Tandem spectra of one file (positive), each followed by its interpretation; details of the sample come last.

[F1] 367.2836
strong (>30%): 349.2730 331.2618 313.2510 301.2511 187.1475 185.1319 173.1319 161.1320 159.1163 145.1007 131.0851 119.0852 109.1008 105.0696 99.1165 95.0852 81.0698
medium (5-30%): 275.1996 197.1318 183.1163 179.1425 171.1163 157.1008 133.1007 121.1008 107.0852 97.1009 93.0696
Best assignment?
The ion is C22H39O4+. (p = 1.00). Eluted at 10.1 min.
Annotated peaks: 81.0698 C6H9+; 93.0696 C7H9+; 95.0852 C7H11+; 97.1009 C7H13+; 99.1165 C7H15+; 105.0696 C8H9+; 107.0852 C8H11+; 109.1008 C8H13+; 119.0852 C9H11+; 131.0851 C10H11+; 157.1008 C12H13+; 159.1163 C12H15+; 161.1320 C12H17+; 171.1163 C13H15+; 173.1319 C13H17+; 179.1425 C12H19O+; 183.1163 C14H15+; 185.1319 C14H17+; 187.1475 C14H19+; 197.1318 C15H17+; 301.2511 C21H33O+; 313.2510 C22H33O+; 331.2618 C22H35O2+; 349.2730 C22H37O3+

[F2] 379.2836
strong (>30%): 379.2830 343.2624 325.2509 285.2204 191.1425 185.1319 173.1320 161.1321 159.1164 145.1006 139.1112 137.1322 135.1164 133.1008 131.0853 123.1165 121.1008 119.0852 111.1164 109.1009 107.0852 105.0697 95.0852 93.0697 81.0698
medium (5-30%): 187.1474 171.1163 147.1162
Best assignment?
The ion is C23H39O4+. (p = 1.00). Eluted at 10.1 min.
Chance of each structure for C23H38O4 [M+H]+: Meteneprost, C=C1CC(O)C(C=CC(O)C(C)(C)CCCC)C1CC=CCCCC(=O)O (0.16); CC1(C)OCC(C2(C)C=C3C(O)CC4C(C)(C)C(O)CCC4(C)C3CC2)O1 (0.05); CC1(C)OCC(C2(C)C=C3CCC4C(C)(CO)CC(O)CC4(C)C3CC2)O1 (0.04); not listed (0.75)
Annotated peaks: 81.0698 C6H9+; 93.0697 C7H9+; 95.0852 C7H11+; 105.0697 C8H9+; 107.0852 C8H11+; 109.1009 C8H13+; 111.1164 C8H15+; 119.0852 C9H11+; 123.1165 C9H15+; 131.0853 C10H11+; 135.1164 C10H15+; 137.1322 C10H17+; 139.1112 C9H15O+; 147.1162 C11H15+; 159.1164 C12H15+; 161.1321 C12H17+; 171.1163 C13H15+; 173.1320 C13H17+; 185.1319 C14H17+; 187.1474 C14H19+; 191.1425 C13H19O+; 285.2204 C20H29O+; 325.2509 C23H33O+; 343.2624 C23H35O2+; 379.2830 C23H39O4+ (precursor)

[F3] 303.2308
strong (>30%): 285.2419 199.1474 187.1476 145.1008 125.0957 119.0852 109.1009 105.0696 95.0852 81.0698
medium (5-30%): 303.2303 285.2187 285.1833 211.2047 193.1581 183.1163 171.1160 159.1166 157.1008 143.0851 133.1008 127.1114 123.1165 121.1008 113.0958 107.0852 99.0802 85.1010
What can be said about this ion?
The ion is C20H31O2+. (p = 1.00). Eluted at 10.0 min.
Annotated peaks: 81.0698 C6H9+; 85.1010 C6H13+; 95.0852 C7H11+; 99.0802 C6H11O+; 105.0696 C8H9+; 107.0852 C8H11+; 109.1009 C8H13+; 113.0958 C7H13O+; 119.0852 C9H11+; 123.1165 C9H15+; 125.0957 C8H13O+; 127.1114 C8H15O+; 143.0851 C11H11+; 157.1008 C12H13+; 159.1166 C12H15+; 171.1160 C13H15+; 187.1476 C14H19+; 193.1581 C13H21O+; 199.1474 C15H19+; 211.2047 C14H27O+; 303.2303 C20H31O2+ (precursor)

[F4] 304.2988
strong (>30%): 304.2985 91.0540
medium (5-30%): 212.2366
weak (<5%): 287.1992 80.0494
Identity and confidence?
The ion is C21H38N+. Class: Benzene and substituted derivatives. (p = 1.00). Eluted at 10.2 min.
Annotated peaks: 80.0494 C5H6N+; 91.0540 C7H7+; 212.2366 C14H30N+; 304.2985 C21H38N+ (precursor)

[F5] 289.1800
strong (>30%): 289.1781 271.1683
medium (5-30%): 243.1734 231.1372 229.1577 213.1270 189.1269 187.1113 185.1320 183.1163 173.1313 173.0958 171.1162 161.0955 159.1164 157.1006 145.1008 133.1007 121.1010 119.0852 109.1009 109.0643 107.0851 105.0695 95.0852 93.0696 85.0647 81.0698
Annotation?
The ion is C18H25O3+. (p = 0.98). Eluted at 9.8 min.
Annotated peaks: 81.0698 C6H9+; 85.0647 C5H9O+; 93.0696 C7H9+; 95.0852 C7H11+; 105.0695 C8H9+; 107.0851 C8H11+; 109.0643 C7H9O+; 109.1009 C8H13+; 119.0852 C9H11+; 157.1006 C12H13+; 159.1164 C12H15+; 161.0955 C11H13O+; 171.1162 C13H15+; 173.0958 C12H13O+; 173.1313 C13H17+; 183.1163 C14H15+; 185.1320 C14H17+; 187.1113 C13H15O+; 189.1269 C13H17O+; 213.1270 C15H17O+; 229.1577 C16H21O+; 231.1372 C15H19O2+; 243.1734 C17H23O+; 271.1683 C18H23O2+; 289.1781 C18H25O3+ (precursor)

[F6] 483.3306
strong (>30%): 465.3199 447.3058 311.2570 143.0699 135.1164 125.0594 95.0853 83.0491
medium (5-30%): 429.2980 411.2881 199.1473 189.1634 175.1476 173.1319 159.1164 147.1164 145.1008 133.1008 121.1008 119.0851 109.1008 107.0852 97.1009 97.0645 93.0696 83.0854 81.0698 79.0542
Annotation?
The ion is C27H47O7+. (p = 0.99). Eluted at 10.2 min.
Annotated peaks: 79.0542 C6H7+; 81.0698 C6H9+; 83.0491 C5H7O+; 83.0854 C6H11+; 93.0696 C7H9+; 95.0853 C7H11+; 97.0645 C6H9O+; 97.1009 C7H13+; 107.0852 C8H11+; 109.1008 C8H13+; 119.0851 C9H11+; 125.0594 C7H9O2+; 135.1164 C10H15+; 143.0699 C7H11O3+; 147.1164 C11H15+; 159.1164 C12H15+; 173.1319 C13H17+; 175.1476 C13H19+; 189.1634 C14H21+; 199.1473 C15H19+; 311.2570 C19H35O3+; 411.2881 C27H39O3+; 429.2980 C27H41O4+; 465.3199 C27H45O6+

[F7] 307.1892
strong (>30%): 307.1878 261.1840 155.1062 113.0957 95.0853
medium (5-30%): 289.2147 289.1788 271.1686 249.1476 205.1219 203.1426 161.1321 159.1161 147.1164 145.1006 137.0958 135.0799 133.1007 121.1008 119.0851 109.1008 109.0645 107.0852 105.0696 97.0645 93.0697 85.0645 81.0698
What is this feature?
The ion is C18H27O4+. (p = 0.99). Eluted at 9.8 min.
Annotated peaks: 81.0698 C6H9+; 85.0645 C5H9O+; 93.0697 C7H9+; 95.0853 C7H11+; 97.0645 C6H9O+; 105.0696 C8H9+; 107.0852 C8H11+; 109.0645 C7H9O+; 109.1008 C8H13+; 113.0957 C7H13O+; 119.0851 C9H11+; 135.0799 C9H11O+; 137.0958 C9H13O+; 147.1164 C11H15+; 155.1062 C9H15O2+; 159.1161 C12H15+; 161.1321 C12H17+; 203.1426 C14H19O+; 205.1219 C13H17O2+; 249.1476 C15H21O3+; 261.1840 C17H25O2+; 271.1686 C18H23O2+; 289.1788 C18H25O3+; 307.1878 C18H27O4+ (precursor)

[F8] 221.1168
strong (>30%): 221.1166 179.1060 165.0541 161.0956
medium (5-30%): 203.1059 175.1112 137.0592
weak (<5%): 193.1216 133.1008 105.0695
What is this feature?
The ion is C13H17O3+. (p = 1.00). Eluted at 10.3 min.
Annotated peaks: 137.0592 C8H9O2+; 161.0956 C11H13O+; 165.0541 C9H9O3+; 175.1112 C12H15O+; 179.1060 C11H15O2+; 203.1059 C13H15O2+; 221.1166 C13H17O3+ (precursor)

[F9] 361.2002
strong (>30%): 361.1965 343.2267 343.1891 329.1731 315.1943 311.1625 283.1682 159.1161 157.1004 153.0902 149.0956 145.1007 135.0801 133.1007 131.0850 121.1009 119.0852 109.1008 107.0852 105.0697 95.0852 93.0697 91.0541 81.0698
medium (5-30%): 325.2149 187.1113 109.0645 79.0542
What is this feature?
The ion is C21H29O5+. (p = 1.00). Eluted at 9.9 min.
Annotated peaks: 79.0542 C6H7+; 81.0698 C6H9+; 91.0541 C7H7+; 93.0697 C7H9+; 95.0852 C7H11+; 105.0697 C8H9+; 107.0852 C8H11+; 109.0645 C7H9O+; 109.1008 C8H13+; 119.0852 C9H11+; 131.0850 C10H11+; 135.0801 C9H11O+; 149.0956 C10H13O+; 153.0902 C9H13O2+; 157.1004 C12H13+; 159.1161 C12H15+; 187.1113 C13H15O+; 283.1682 C19H23O2+; 311.1625 C20H23O3+; 315.1943 C20H27O3+; 329.1731 C20H25O4+; 343.1891 C21H27O4+; 361.1965 C21H29O5+ (precursor)

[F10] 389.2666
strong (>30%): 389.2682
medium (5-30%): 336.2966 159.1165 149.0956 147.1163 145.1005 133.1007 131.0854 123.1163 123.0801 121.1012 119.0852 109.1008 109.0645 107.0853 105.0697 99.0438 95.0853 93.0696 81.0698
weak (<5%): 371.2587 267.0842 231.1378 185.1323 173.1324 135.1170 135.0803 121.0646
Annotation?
Ion formula probably C24H37O4+. (p = 0.80). Eluted at 10.2 min.
Annotated peaks: 81.0698 C6H9+; 93.0696 C7H9+; 95.0853 C7H11+; 99.0438 C5H7O2+; 105.0697 C8H9+; 107.0853 C8H11+; 109.0645 C7H9O+; 109.1008 C8H13+; 119.0852 C9H11+; 121.0646 C8H9O+; 123.0801 C8H11O+; 123.1163 C9H15+; 131.0854 C10H11+; 135.0803 C9H11O+; 135.1170 C10H15+; 147.1163 C11H15+; 149.0956 C10H13O+; 159.1165 C12H15+; 173.1324 C13H17+; 185.1323 C14H17+; 231.1378 C15H19O2+; 389.2682 C24H37O4+ (precursor)

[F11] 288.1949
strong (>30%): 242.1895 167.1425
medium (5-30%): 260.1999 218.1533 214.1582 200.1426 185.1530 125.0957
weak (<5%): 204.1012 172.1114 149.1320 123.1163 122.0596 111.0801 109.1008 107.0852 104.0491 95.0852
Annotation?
The ion is C18H26NO2+. (p = 0.99). Eluted at 9.9 min.
Annotated peaks: 104.0491 C7H6N+; 122.0596 C7H8NO+; 125.0957 C8H13O+; 149.1320 C11H17+; 167.1425 C11H19O+; 185.1530 C11H21O2+; 200.1426 C14H18N+; 204.1012 C12H14NO2+; 214.1582 C15H20N+; 218.1533 C14H20NO+; 242.1895 C17H24N+; 260.1999 C17H26NO+

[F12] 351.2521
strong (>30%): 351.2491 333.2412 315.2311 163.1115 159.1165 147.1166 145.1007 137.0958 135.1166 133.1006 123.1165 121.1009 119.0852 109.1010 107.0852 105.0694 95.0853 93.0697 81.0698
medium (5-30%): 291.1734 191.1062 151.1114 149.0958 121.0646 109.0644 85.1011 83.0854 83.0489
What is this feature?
C21H35O4+; most likely C21H34O4 as [M+H]+. No structure assigned. (p = 0.85). Eluted at 10.5 min.
Chance of each structure for C21H34O4 [M+H]+: Tetrahydrocorticosterone, CC12CC(O)C3C(CCC4CC(O)CCC43C)C1CCC2C(=O)CO (0.16); not listed (0.84)
Annotated peaks: 81.0698 C6H9+; 83.0489 C5H7O+; 83.0854 C6H11+; 85.1011 C6H13+; 93.0697 C7H9+; 95.0853 C7H11+; 105.0694 C8H9+; 107.0852 C8H11+; 109.0644 C7H9O+; 109.1010 C8H13+; 119.0852 C9H11+; 121.0646 C8H9O+; 123.1165 C9H15+; 135.1166 C10H15+; 137.0958 C9H13O+; 147.1166 C11H15+; 149.0958 C10H13O+; 151.1114 C10H15O+; 159.1165 C12H15+; 163.1115 C11H15O+; 191.1062 C12H15O2+; 315.2311 C21H31O2+; 333.2412 C21H33O3+; 351.2491 C21H35O4+ (precursor)
